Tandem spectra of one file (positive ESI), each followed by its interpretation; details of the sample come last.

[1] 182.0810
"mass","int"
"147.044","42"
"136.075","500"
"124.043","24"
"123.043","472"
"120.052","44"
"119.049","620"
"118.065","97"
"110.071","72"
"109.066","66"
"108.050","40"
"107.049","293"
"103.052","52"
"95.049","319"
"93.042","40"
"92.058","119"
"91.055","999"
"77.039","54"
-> [M+H]+ of Tyrosine (C9H11NO3); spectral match. NC(Cc1ccc(O)cc1)C(=O)O. Elutes at 0.4 min.

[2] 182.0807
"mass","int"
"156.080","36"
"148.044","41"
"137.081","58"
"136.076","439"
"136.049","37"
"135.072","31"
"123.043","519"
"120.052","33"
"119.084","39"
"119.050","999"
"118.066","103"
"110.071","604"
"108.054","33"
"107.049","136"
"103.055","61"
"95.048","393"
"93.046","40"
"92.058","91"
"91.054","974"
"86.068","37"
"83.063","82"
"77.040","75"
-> Assigned ions: 136.076 C8H10NO+, 123.043 C7H7O2+, 119.050 C8H7O+, 107.049 C7H7O+, 95.048 C6H7O+, 91.054 C7H7+. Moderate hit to Tyrosine, NC(Cc1ccc(O)cc1)C(=O)O; C9H11NO3 as [M+H]+. The formula is firmer than the structure. Elutes at 0.4 min.

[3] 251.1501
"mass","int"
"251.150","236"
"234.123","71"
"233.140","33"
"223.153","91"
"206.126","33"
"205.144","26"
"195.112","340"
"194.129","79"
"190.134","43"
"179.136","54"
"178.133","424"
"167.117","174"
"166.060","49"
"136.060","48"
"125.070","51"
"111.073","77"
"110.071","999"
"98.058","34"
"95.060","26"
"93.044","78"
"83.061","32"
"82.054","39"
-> Composition C12H19N4O2+; not identified further. Elutes at 0.4 min.

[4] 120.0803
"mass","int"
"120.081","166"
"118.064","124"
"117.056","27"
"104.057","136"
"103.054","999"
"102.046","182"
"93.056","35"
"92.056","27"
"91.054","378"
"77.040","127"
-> Peaks explained: 103.054 C8H7+, 91.054 C7H7+. Composition C8H10N+; not identified further. Elutes at 0.5 min.

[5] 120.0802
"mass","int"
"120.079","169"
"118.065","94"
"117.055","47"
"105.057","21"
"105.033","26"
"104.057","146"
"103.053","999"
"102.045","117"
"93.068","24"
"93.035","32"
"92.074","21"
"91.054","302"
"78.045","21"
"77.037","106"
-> Composition C8H10N+; not identified further. Elutes at 0.6 min.

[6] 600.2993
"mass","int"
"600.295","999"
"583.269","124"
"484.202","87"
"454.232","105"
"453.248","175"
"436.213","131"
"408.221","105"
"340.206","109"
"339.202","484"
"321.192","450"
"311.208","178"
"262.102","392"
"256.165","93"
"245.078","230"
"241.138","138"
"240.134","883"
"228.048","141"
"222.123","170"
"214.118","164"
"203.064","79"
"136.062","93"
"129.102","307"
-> Peaks explained: 583.269 C25H39N6O10+, 256.165 C12H22N3O3+, 240.134 C11H18N3O3+, 222.123 C11H16N3O2+, 214.118 C9H16N3O3+, 129.102 C6H13N2O+. C25H42N7O10+; most likely C25H41N7O10 as [M+H]+. No structure assigned. Elutes at 0.7 min.

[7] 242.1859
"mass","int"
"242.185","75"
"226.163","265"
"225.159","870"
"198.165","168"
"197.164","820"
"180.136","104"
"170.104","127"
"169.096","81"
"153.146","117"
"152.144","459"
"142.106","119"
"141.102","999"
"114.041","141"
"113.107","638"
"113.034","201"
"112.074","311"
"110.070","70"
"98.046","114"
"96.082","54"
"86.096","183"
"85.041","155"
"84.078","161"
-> Assigned ions: 225.159 C12H21N2O2+, 197.164 C11H21N2O+, 141.102 C7H13N2O+. C12H24N3O2+; most likely C12H23N3O2 as [M+H]+. No structure assigned. Elutes at 0.7 min.
Ranked candidates for C12H23N3O2 [M+H]+: 3-(4-aminobutyl)-6-(2-methylpropyl)piperazine-2,5-dione, CC(C)CC1NC(=O)C(CCCCN)NC1=O, p=25%; 3-(4-aminobutyl)-6-[(2S)-butan-2-yl]piperazine-2,5-dione, CCC(C)C1NC(=O)C(CCCCN)NC1=O (in silico), p=6%; something else, p=69%

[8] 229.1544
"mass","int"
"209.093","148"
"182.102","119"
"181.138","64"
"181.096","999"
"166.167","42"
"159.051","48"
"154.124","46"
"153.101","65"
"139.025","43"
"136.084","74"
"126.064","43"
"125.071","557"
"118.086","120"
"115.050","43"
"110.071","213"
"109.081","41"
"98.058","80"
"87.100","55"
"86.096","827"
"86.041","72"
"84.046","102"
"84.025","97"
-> Composition C11H21N2O3+; not identified further. May be an in-source fragment. Elutes at 0.7 min.

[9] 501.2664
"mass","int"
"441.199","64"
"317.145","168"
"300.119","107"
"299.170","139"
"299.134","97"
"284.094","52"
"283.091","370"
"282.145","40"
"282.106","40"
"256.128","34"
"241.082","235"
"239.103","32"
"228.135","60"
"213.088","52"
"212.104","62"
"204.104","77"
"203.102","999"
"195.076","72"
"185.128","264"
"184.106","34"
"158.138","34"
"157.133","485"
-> Fragment formulas: 283.091 C12H15N2O6+, 185.128 C9H17N2O2+, 157.133 C8H17N2O+. C21H37N6O8+; most likely C21H36N6O8 as [M+H]+. No structure assigned. Elutes at 0.7 min.
Ranked candidates for C21H36N6O8 [M+H]+: CC(C)CC(NC(=O)C(C)N)C(=O)NC(CC(N)=O)C(=O)N1CCCC1C(=O)NC(CO)C(=O)O (in silico), p=7%; CCC(C)C(NC(=O)C(C)N)C(=O)NC(CC(N)=O)C(=O)N1CCCC1C(=O)NC(CO)C(=O)O (in silico), p=4%; something else, p=89%

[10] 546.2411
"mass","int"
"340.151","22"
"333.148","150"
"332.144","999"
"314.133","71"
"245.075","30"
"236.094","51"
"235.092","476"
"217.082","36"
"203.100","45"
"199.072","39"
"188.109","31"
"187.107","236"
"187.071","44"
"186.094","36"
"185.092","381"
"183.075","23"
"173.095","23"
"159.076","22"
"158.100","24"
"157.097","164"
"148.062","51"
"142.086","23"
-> Assigned ions: 332.144 C13H22N3O7+, 235.092 C8H15N2O6+. C22H36N5O11+; most likely C22H35N5O11 as [M+H]+. No structure assigned. Elutes at 0.8 min.
Ranked candidates for C22H35N5O11 [M+H]+: CC(C)C(NC(=O)C(N)CC(=O)O)C(=O)N1CCCC1C(=O)NC(CO)C(=O)NC(CCC(=O)O)C(=O)O (in silico), p=22%; something else, p=78%

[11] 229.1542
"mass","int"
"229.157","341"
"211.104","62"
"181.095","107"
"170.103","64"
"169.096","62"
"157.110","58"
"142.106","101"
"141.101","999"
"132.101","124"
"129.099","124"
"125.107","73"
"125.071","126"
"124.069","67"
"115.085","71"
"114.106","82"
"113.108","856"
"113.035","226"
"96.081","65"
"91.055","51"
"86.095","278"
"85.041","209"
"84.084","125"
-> Fragments: 141.101 C7H13N2O+, 125.071 C6H9N2O+, 113.108 C6H13N2+, 113.035 C4H5N2O2+, 86.095 C5H12N+, 85.041 C3H5N2O+. C11H21N2O3+; most likely C11H20N2O3 as [M+H]+. No structure assigned. Elutes at 0.8 min.

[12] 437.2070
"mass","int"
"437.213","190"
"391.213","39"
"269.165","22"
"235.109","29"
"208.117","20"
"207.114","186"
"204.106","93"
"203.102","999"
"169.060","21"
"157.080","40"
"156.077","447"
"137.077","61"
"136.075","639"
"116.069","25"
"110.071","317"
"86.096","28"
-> Fragment formulas: 207.114 C16H15+, 203.102 C8H15N2O4+, 136.075 C8H10NO+, 110.071 C5H8N3+. C20H29N4O7+; most likely C20H28N4O7 as [M+H]+. No structure assigned. Elutes at 0.8 min.
Ranked candidates for C20H28N4O7 [M+H]+: CC(NC(=O)C(N)Cc1ccc(O)cc1)C(=O)N1CCCC1C(=O)NC(CO)C(=O)O (in silico), p=14%; CC(N)C(=O)NC(Cc1ccc(O)cc1)C(=O)N1CCCC1C(=O)NC(CO)C(=O)O (in silico), p=3%; something else, p=83%

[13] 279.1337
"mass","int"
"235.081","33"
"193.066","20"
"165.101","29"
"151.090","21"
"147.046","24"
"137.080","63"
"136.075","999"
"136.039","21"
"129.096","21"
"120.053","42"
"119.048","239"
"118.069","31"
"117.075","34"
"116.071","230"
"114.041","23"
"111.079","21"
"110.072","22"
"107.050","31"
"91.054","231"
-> Fragments: 136.075 C8H10NO+, 119.048 C8H7O+, 91.054 C7H7+. C14H18N2O4, [M+H]+: tyrosyl-proline or an isomer (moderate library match). NC(Cc1ccc(O)cc1)C(=O)N1CCCC1C(=O)O. Elutes at 0.8 min.

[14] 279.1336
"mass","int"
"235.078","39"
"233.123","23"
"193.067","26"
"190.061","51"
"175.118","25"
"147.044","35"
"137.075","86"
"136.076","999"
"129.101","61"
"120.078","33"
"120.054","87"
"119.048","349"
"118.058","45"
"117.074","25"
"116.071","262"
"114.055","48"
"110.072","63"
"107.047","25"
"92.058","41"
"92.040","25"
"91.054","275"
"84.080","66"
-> Fragments: 136.076 C8H10NO+, 119.048 C8H7O+, 116.071 C5H10NO2+, 91.054 C7H7+. tyrosyl-proline, NC(Cc1ccc(O)cc1)C(=O)N1CCCC1C(=O)O or a close isomer (C14H18N2O4, [M+H]+). Elutes at 0.8 min.
Ranked candidates for C14H18N2O4 [M+H]+: tyrosyl-proline, NC(Cc1ccc(O)cc1)C(=O)N1CCCC1C(=O)O, p=93%; something else, p=7%

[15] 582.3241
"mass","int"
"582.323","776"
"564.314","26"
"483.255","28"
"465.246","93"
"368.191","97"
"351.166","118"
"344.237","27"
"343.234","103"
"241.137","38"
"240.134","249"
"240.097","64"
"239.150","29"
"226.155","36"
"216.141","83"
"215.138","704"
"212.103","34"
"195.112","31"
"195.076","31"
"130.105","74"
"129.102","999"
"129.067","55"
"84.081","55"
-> Fragments: 368.191 C16H26N5O5+, 351.166 C16H23N4O5+, 240.134 C11H18N3O3+, 215.138 C10H19N2O3+, 129.102 C6H13N2O+, 84.081 C5H10N+. C26H44N7O8+; most likely C26H43N7O8 as [M+H]+. No structure assigned. Elutes at 0.9 min.

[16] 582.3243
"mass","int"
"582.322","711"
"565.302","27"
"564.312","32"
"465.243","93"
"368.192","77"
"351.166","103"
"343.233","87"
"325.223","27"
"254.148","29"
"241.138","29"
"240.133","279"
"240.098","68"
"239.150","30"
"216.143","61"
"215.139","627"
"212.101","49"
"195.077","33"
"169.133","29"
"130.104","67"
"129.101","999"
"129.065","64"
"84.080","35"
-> Main product ions: 215.139 C10H19N2O3+, 129.101 C6H13N2O+. C26H44N7O8+; most likely C26H43N7O8 as [M+H]+. No structure assigned. Class: Polypeptides. Elutes at 0.9 min.

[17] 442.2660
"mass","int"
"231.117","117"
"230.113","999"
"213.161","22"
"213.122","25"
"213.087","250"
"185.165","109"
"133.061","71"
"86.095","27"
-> Peaks explained: 230.113 C9H16N3O4+, 213.087 C9H13N2O4+, 185.165 C10H21N2O+, 133.061 C4H9N2O3+. C20H36N5O6+; most likely C20H35N5O6 as [M+H]+. No structure assigned. Elutes at 0.9 min.
Ranked candidates for C20H35N5O6 [M+H]+: CCC(C)C(N)C(=O)NC(C(=O)N1CCCC1C(=O)NC(CC(N)=O)C(=O)O)C(C)C (in silico), p=10%; CC(C)CC(N)C(=O)NC(C(=O)N1CCCC1C(=O)NC(CC(N)=O)C(=O)O)C(C)C (in silico), p=7%; something else, p=83%

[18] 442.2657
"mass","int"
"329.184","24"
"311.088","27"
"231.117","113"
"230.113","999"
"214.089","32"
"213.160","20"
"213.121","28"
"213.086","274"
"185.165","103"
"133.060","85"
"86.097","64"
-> Peaks explained: 230.113 C9H16N3O4+, 213.086 C9H13N2O4+. C20H36N5O6+; most likely C20H35N5O6 as [M+H]+. No structure assigned. Elutes at 0.9 min.
Ranked candidates for C20H35N5O6 [M+H]+: CCC(C)C(N)C(=O)NC(C(=O)N1CCCC1C(=O)NC(CC(N)=O)C(=O)O)C(C)C (in silico), p=10%; CC(C)CC(N)C(=O)NC(C(=O)N1CCCC1C(=O)NC(CC(N)=O)C(=O)O)C(C)C (in silico), p=7%; something else, p=83%

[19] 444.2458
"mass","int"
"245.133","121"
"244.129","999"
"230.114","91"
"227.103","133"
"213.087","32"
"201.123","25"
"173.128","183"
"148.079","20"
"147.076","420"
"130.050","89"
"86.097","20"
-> Assigned ions: 244.129 C10H18N3O4+, 173.128 C8H17N2O2+, 147.076 C5H11N2O3+. C19H34N5O7+; most likely C19H33N5O7 as [M+H]+. No structure assigned. Elutes at 1.0 min.
Ranked candidates for C19H33N5O7 [M+H]+: CCC(C)C(NC(=O)C(N)CO)C(=O)N1CCCC1C(=O)NC(CCC(N)=O)C(=O)O (in silico), p=13%; CC(C)CC(NC(=O)C(N)CO)C(=O)N1CCCC1C(=O)NC(CCC(N)=O)C(=O)O (in silico), p=6%; something else, p=81%

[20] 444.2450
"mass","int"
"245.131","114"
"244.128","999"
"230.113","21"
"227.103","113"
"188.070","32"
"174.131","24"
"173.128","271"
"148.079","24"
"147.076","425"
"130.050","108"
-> C19H34N5O7+; most likely C19H33N5O7 as [M+H]+. No structure assigned. Elutes at 1.0 min.
Ranked candidates for C19H33N5O7 [M+H]+: CCC(C)C(NC(=O)C(N)CO)C(=O)N1CCCC1C(=O)NC(CCC(N)=O)C(=O)O (in silico), p=13%; CC(C)CC(NC(=O)C(N)CO)C(=O)N1CCCC1C(=O)NC(CCC(N)=O)C(=O)O (in silico), p=6%; something else, p=81%

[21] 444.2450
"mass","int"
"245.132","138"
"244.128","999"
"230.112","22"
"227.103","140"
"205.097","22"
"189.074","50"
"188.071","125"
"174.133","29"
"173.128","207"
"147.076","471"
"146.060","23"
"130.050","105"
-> C19H34N5O7+; most likely C19H33N5O7 as [M+H]+. No structure assigned. Elutes at 1.1 min.
Ranked candidates for C19H33N5O7 [M+H]+: CCC(C)C(NC(=O)C(N)CO)C(=O)N1CCCC1C(=O)NC(CCC(N)=O)C(=O)O (in silico), p=13%; CC(C)CC(NC(=O)C(N)CO)C(=O)N1CCCC1C(=O)NC(CCC(N)=O)C(=O)O (in silico), p=6%; something else, p=81%

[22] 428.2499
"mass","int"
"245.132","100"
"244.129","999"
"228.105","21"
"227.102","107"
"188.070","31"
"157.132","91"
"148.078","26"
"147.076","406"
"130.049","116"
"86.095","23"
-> Main product ions: 244.129 C10H18N3O4+, 147.076 C5H11N2O3+. C19H34N5O6+; most likely C19H33N5O6 as [M+H]+. No structure assigned. Elutes at 1.1 min.
Ranked candidates for C19H33N5O6 [M+H]+: CCC(C)C(NC(=O)C(C)N)C(=O)N1CCCC1C(=O)NC(CCC(N)=O)C(=O)O (in silico), p=14%; CC(C)CC(NC(=O)C(C)N)C(=O)N1CCCC1C(=O)NC(CCC(N)=O)C(=O)O (in silico), p=9%; something else, p=77%

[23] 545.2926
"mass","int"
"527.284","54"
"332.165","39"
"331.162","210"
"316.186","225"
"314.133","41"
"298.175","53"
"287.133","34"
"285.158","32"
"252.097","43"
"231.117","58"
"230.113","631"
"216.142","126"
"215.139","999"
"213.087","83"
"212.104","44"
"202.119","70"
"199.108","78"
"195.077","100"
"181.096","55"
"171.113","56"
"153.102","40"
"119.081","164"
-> Peaks explained: 316.186 C14H26N3O5+, 230.113 C9H16N3O4+, 215.139 C10H19N2O3+. C23H41N6O9+; most likely C23H40N6O9 as [M+H]+. No structure assigned. Class: Carboxylic acids and derivatives. Elutes at 1.1 min.
Ranked candidates for C23H40N6O9 [M+H]+: CC(C)C(NC(=O)C1CCCN1C(=O)C(NC(=O)C(CCC(N)=O)NC(=O)C(N)C(C)O)C(C)O)C(=O)O (in silico), p=22%; something else, p=78%

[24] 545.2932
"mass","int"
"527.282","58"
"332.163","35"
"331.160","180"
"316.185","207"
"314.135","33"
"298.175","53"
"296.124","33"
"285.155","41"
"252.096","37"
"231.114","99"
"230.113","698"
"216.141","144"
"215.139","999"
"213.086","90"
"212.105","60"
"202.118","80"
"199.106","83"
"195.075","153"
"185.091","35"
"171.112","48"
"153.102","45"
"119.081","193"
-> Assigned ions: 316.185 C14H26N3O5+, 230.113 C9H16N3O4+, 215.139 C10H19N2O3+. C23H41N6O9+; most likely C23H40N6O9 as [M+H]+. No structure assigned. Class: Carboxylic acids and derivatives. Elutes at 1.1 min.
Ranked candidates for C23H40N6O9 [M+H]+: CC(C)C(NC(=O)C1CCCN1C(=O)C(NC(=O)C(CCC(N)=O)NC(=O)C(N)C(C)O)C(C)O)C(=O)O (in silico), p=22%; something else, p=78%

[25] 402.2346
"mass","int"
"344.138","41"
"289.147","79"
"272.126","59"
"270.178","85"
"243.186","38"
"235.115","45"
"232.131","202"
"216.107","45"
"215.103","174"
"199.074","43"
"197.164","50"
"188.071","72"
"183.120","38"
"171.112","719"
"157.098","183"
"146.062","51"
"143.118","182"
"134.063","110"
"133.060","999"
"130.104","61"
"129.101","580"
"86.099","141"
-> Fragment formulas: 232.131 C14H18NO2+, 171.112 C8H15N2O2+, 133.060 C4H9N2O3+, 129.101 C6H13N2O+. C17H32N5O6+; most likely C17H31N5O6 as [M+H]+. No structure assigned. Class: Polypeptides. Elutes at 1.1 min.

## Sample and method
Species: Staphylococcus aureus
Acquired on: impact
Study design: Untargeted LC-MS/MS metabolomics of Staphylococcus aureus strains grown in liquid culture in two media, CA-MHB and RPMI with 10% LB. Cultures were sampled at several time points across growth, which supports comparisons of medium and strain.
Run details: medium: RPMI + 10% LB; strain: TCH1516; time: 1.0 h; method: positive polarity, MS2
Project: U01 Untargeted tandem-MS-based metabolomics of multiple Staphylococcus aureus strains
